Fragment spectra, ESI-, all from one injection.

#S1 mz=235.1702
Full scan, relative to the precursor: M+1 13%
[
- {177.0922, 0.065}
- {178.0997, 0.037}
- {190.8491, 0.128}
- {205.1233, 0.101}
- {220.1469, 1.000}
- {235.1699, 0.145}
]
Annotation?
C15H23O2-; most likely C15H24O2 as [M-H]-. No structure assigned. Class: Phenols. (p = 1.00). It comes off at 20.4 min. Collision energy 40.
Assigned peaks: m/z 177.0922 C11H13O2- (C4H10 lost); m/z 205.1233 C13H17O2- (C2H6 lost); m/z 220.1469 C14H20O2-•; m/z 235.1699 precursor
Ranked candidates for C15H24O2 [M-H]-: 0.31 2,6-di-tert-butyl-4-methoxyphenol, COc1cc(C(C)(C)C)c(O)c(C(C)(C)C)c1; 0.16 2,5-Di-tert-butyl-4-methoxyphenol, COc1cc(C(C)(C)C)c(O)cc1C(C)(C)C; 0.53 none of these

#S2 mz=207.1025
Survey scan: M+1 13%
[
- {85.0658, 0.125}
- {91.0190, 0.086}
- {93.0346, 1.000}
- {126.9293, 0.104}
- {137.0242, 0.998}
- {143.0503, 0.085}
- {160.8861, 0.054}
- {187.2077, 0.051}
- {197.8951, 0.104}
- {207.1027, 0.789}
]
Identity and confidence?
C12H15O3-; most likely C12H16O3 as [M-H]-. No structure assigned. (p = 1.00). It comes off at 20.6 min. Collision energy 40.
Assigned peaks: m/z 85.0658 C5H9O- (C7H6O2 lost); m/z 93.0346 C6H5O- (C6H10O2 lost); m/z 137.0242 C7H5O3- (C5H10 lost); m/z 143.0503 C10H7O- (C2H8O2 lost); m/z 207.1027 precursor
Ranked candidates for C12H16O3 [M-H]-: 0.36 Isoamyl salicylate, CC(C)CCOC(=O)c1ccccc1O; 0.21 Amyl salicylate, CCCCCOC(=O)c1ccccc1O; 0.04 2-methylbutyl 2-hydroxybenzoate, CCC(C)COC(=O)c1ccccc1O; 0.39 none of these

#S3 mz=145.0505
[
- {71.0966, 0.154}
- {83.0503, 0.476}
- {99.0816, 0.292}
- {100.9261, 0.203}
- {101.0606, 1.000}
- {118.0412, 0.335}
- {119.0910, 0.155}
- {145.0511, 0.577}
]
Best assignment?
Composition C6H9O4-; not identified further. Class: Fatty Acyls. (p = 1.00). It comes off at 20.4 min. Collision energy 40.
Assigned peaks: m/z 83.0503 C5H7O- (CH2O3 lost); m/z 101.0606 C5H9O2- (CO2 lost); m/z 145.0511 precursor

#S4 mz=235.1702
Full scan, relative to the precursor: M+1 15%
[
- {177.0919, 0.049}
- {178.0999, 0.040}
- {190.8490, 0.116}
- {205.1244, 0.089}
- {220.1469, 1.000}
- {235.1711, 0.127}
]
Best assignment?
C15H23O2-; most likely C15H24O2 as [M-H]-. No structure assigned. (p = 1.00). It comes off at 20.6 min. Collision energy 40.
Assigned peaks: m/z 177.0919 C11H13O2- (C4H10 lost); m/z 220.1469 C14H20O2-•; m/z 235.1711 precursor
Ranked candidates for C15H24O2 [M-H]-: 0.31 2,6-di-tert-butyl-4-methoxyphenol, COc1cc(C(C)(C)C)c(O)c(C(C)(C)C)c1; 0.16 2,5-Di-tert-butyl-4-methoxyphenol, COc1cc(C(C)(C)C)c(O)cc1C(C)(C)C; 0.53 none of these

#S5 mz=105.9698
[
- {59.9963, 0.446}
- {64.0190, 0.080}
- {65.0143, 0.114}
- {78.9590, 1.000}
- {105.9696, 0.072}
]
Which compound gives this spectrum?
Composition CHNO3P-; not identified further. This ion alone may not settle the call. (p = 0.95). It comes off at 20.4 min. Collision energy 40.
Assigned peaks: m/z 78.9590 O3P- (HCN lost); m/z 105.9696 precursor

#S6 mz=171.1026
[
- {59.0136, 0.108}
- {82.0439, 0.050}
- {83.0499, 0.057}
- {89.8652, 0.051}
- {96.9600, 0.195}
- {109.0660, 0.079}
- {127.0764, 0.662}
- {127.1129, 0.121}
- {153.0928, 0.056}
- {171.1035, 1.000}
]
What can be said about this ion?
Composition C9H15O3-; not identified further. (p = 0.99). It comes off at 20.5 min. Collision energy 40.
Assigned peaks: m/z 59.0136 C2H3O2- (C7H12O lost); m/z 83.0499 C5H7O- (C4H8O2 lost); m/z 109.0660 C7H9O- (C2H6O2 lost); m/z 127.0764 C7H11O2- (C2H4O lost); m/z 127.1129 C8H15O- (CO2 lost); m/z 153.0928 C9H13O2- (H2O lost); m/z 171.1035 precursor

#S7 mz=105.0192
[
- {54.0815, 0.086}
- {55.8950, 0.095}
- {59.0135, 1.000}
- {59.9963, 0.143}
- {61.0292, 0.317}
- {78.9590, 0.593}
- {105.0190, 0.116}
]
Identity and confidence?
Composition C3H5O4-; not identified further. (p = 1.00). It comes off at 20.5 min. Collision energy 40.
Assigned peaks: m/z 59.0135 C2H3O2- (CH2O2 lost); m/z 61.0292 C2H5O2- (CO2 lost); m/z 105.0190 precursor

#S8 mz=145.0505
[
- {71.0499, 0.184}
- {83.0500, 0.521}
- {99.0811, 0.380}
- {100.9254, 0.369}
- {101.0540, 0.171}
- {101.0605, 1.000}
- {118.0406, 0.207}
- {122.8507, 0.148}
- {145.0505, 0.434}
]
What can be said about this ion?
Composition C6H9O4-; not identified further. Class: Fatty Acyls. (p = 1.00). It comes off at 20.6 min. Collision energy 40.
Assigned peaks: m/z 71.0499 C4H7O- (C2H2O3 lost); m/z 83.0500 C5H7O- (CH2O3 lost); m/z 101.0605 C5H9O2- (CO2 lost); m/z 145.0505 precursor

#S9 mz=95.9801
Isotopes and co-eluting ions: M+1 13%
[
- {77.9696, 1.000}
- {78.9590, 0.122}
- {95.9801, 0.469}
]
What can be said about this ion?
Unknown. It comes off at 20.5 min. Collision energy 40.

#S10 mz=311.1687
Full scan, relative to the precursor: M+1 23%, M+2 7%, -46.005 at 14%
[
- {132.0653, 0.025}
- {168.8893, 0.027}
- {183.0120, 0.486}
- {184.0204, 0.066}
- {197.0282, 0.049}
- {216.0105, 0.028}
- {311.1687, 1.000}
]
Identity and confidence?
Composition C17H27O3S-; not identified further. Class: Benzene and substituted derivatives. (p = 1.00). It comes off at 20.5 min. Collision energy 40.
Assigned peaks: m/z 183.0120 C8H7O3S- (C9H20 lost); m/z 184.0204 C8H8O3S-•; m/z 197.0282 C9H9O3S- (C8H18 lost); m/z 311.1687 precursor

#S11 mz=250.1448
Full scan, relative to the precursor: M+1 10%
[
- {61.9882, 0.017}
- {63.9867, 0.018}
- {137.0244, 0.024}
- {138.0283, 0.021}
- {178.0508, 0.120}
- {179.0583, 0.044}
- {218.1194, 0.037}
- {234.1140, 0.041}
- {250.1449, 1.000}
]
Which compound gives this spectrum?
Composition C14H20NO3-; not identified further. (p = 0.98). It comes off at 20.6 min. Collision energy 40.
Assigned peaks: m/z 137.0244 C7H5O3- (C7H15N lost); m/z 178.0508 C9H8NO3- (C5H12 lost); m/z 179.0583 C9H9NO3-•; m/z 218.1194 C13H16NO2- (CH4O lost); m/z 234.1140 C13H16NO3- (CH4 lost); m/z 250.1449 precursor

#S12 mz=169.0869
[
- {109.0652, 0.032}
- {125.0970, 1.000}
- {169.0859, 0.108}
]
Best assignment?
C9H13O3-; most likely C9H14O3 as [M-H]-. No structure assigned. (p = 0.98). It comes off at 20.5 min. Collision energy 40.
Assigned peaks: m/z 125.0970 C8H13O- (CO2 lost); m/z 169.0859 precursor
Ranked candidates for C9H14O3 [M-H]-: 0.06 1,2,2-trimethyl-4-oxocyclopentane-1-carboxylic acid, CC1(C)CC(=O)CC1(C)C(=O)O; 0.06 CC(=O)C1CC(C(=O)O)C1(C)C; 0.03 2,2-dimethyl-4-oxocyclohexane-1-carboxylic acid, CC1(C)CC(=O)CCC1C(=O)O; 0.85 none of these

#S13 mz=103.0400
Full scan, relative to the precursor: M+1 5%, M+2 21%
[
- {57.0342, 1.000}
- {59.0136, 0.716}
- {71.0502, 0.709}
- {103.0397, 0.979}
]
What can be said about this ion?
Composition C4H7O3-; not identified further. (p = 1.00). It comes off at 20.5 min. Collision energy 40.
Assigned peaks: m/z 57.0342 C3H5O- (CH2O2 lost); m/z 59.0136 C2H3O2- (C2H4O lost); m/z 103.0397 precursor

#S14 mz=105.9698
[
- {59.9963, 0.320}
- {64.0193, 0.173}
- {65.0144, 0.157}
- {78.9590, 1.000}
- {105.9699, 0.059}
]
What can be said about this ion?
Composition CHNO3P-; not identified further. This ion alone may not settle the call. (p = 0.97). It comes off at 20.6 min. Collision energy 40.
Assigned peaks: m/z 78.9590 O3P- (HCN lost); m/z 105.9699 precursor

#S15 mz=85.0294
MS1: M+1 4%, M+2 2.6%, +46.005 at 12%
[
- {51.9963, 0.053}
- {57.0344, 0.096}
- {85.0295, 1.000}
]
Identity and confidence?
Composition C4H5O2-; not identified further. This ion alone may not settle the call. (p = 0.98). It comes off at 20.6 min. Collision energy 40.
Assigned peaks: m/z 51.9963 C3O-•; m/z 57.0344 C3H5O- (CO lost); m/z 85.0295 precursor

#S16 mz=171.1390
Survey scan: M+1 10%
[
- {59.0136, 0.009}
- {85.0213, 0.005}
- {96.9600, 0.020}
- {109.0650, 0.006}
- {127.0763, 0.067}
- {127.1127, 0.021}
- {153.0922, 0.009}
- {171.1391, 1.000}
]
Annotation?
C10H19O2-; most likely C10H20O2 as [M-H]-. No structure assigned. (p = 0.96). It comes off at 20.5 min. Collision energy 40.
Assigned peaks: m/z 59.0136 C2H3O2- (C8H16 lost); m/z 109.0650 C7H9O- (C3H10O lost); m/z 127.0763 C7H11O2- (C3H8 lost); m/z 127.1127 C8H15O- (C2H4O lost); m/z 171.1391 precursor

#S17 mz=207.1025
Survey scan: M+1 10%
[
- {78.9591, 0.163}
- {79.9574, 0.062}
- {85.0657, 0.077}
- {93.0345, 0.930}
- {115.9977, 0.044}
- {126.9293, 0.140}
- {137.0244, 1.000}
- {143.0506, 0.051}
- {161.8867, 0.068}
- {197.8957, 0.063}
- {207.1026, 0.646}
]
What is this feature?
C12H15O3-; most likely C12H16O3 as [M-H]-. No structure assigned. Class: Benzene and substituted derivatives. (p = 0.99). It comes off at 20.4 min. Collision energy 40.
Assigned peaks: m/z 85.0657 C5H9O- (C7H6O2 lost); m/z 93.0345 C6H5O- (C6H10O2 lost); m/z 137.0244 C7H5O3- (C5H10 lost); m/z 143.0506 C10H7O- (C2H8O2 lost); m/z 207.1026 precursor
Ranked candidates for C12H16O3 [M-H]-: 0.35 Isoamyl salicylate, CC(C)CCOC(=O)c1ccccc1O; 0.21 Amyl salicylate, CCCCCOC(=O)c1ccccc1O; 0.04 2-methylbutyl 2-hydroxybenzoate, CCC(C)COC(=O)c1ccccc1O; 0.40 none of these

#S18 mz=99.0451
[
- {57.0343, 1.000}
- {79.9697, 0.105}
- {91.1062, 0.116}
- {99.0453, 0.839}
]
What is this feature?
C5H7O2-; most likely C5H8O2 as [M-H]-. No structure assigned. (p = 0.92). It comes off at 20.4 min. Collision energy 40.
Assigned peaks: m/z 57.0343 C3H5O- (C2H2O lost); m/z 99.0453 precursor
Ranked candidates for C5H8O2 [M-H]-: 0.15 4-hydroxy-3-penten-2-one, CC(=O)C=C(C)O; 0.09 Acetylacetone, CC(=O)CC(C)=O; 0.04 CCC(=O)C(C)=O; 0.72 none of these

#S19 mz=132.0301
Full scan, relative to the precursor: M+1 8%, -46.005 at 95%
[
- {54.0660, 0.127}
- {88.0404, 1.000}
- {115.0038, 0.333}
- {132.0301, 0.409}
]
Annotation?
Composition C4H6NO4-; not identified further. (p = 1.00). It comes off at 20.6 min. Collision energy 40.
Assigned peaks: m/z 88.0404 C3H6NO2- (CO2 lost); m/z 115.0038 C4H3O4- (NH3 lost); m/z 132.0301 precursor

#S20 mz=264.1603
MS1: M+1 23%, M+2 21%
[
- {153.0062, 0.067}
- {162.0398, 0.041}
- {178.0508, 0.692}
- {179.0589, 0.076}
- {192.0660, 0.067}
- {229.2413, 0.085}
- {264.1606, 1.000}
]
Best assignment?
C15H22NO3-; most likely C15H23NO3 as [M-H]-. No structure assigned. (p = 0.98). It comes off at 20.5 min. Collision energy 40.
Assigned peaks: m/z 178.0508 C9H8NO3- (C6H14 lost); m/z 179.0589 C9H9NO3-•; m/z 192.0660 C10H10NO3- (C5H12 lost); m/z 264.1606 precursor

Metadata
MS platform: Thermo Q Exactive HF-X Orbitrap
Study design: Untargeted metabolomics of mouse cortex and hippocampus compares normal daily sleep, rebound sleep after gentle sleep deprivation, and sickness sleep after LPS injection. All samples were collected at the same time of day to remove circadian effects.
Run type: pooled QC
Method: data-dependent MS/MS, negative mode
This injection: chromatography: HILIC; SeQuant ZIC- pHILIC (150 x 2.1mm,5um); material: Brain
Project: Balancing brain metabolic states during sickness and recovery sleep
